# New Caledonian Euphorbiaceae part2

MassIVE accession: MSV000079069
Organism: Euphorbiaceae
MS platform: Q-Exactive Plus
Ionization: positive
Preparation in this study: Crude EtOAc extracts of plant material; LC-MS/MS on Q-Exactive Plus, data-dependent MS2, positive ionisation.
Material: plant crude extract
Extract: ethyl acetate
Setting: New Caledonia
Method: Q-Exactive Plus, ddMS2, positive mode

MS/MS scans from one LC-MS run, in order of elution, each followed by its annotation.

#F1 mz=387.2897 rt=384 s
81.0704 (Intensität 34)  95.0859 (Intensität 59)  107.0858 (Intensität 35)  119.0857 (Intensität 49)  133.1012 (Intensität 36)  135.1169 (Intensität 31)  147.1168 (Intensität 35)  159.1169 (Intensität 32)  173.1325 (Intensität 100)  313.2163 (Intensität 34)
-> Formula C25H38O3, ion [M+H]+. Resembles 9-acetyl-17-hydroxy-10,14-dimethyl-20-oxahexacyclo[11.9.0.0<2,10>.0<4,9>.0<14, 19>.0<19,21>]docosane (CC(=O)C12CCCCC1CC1C3CC4OC45CC(O)CCC5(C)C3CCC12C) but not peak for peak; possibly an isomer. Belongs to Lipids and lipid-like molecules / Steroids and steroid derivatives.
Annotated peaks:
  173.1325 C13H17+
  159.1169 C12H15+
  147.1168 C11H15+
  135.1169 C10H15+
  119.0857 C9H11+
  107.0858 C8H11+
  95.0859 C7H11+
  81.0704 C6H9+

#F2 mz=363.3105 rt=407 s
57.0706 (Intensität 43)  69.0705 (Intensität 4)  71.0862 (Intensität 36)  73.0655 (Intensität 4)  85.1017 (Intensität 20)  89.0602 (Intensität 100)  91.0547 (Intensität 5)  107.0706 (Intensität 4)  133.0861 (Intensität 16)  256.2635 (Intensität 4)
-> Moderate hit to 3,6,9,12-Tetraoxatetracosan-1-ol, CCCCCCCCCCCCOCCOCCOCCOCCO; C20H42O5 as [M+H]+. The formula is firmer than the structure. Chain isomers are possible.
Annotated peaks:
  107.0706 C4H11O3+
  85.1017 C6H13+
  73.0655 C4H9O+
  71.0862 C5H11+
  69.0705 C5H9+
  57.0706 C4H9+

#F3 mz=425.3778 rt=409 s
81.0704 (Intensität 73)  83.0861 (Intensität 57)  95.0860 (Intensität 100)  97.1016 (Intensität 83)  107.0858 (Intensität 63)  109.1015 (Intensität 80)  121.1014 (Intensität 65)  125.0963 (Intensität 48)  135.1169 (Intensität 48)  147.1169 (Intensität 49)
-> [M+H-2H2O]+, C30H52O3, CC(C)=CCCC(C)(O)C1CCC2(C)C1C(O)CC1C3(C)CCC(O)C(C)(C)C3CCC12C, Protopanaxadiol [level 2]. (Lipids and lipid-like molecules > Prenol lipids).
Annotated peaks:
  147.1169 C11H15+
  135.1169 C10H15+
  109.1015 C8H13+
  107.0858 C8H11+
  97.1016 C7H13+
  95.0860 C7H11+
  83.0861 C6H11+ from *CCC=C(C)C
  81.0704 C6H9+

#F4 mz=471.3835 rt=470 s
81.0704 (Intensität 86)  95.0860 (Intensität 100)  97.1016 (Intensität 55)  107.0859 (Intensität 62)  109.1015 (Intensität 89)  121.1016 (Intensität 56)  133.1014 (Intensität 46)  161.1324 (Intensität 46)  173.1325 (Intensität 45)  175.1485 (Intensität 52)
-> Tentative: Eburicoic acid (C31H50O3, [M+H]+), CC(C)C(=C)CCC(C(=O)O)C1CCC2(C)C3=C(CCC12C)C1(C)CCC(O)C(C)(C)C1CC3, or a close isomer.
Annotated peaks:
  175.1485 C13H19+
  173.1325 C13H17+
  161.1324 C12H17+
  109.1015 C8H13+
  107.0859 C8H11+
  97.1016 C7H13+
  95.0860 C7H11+
  81.0704 C6H9+
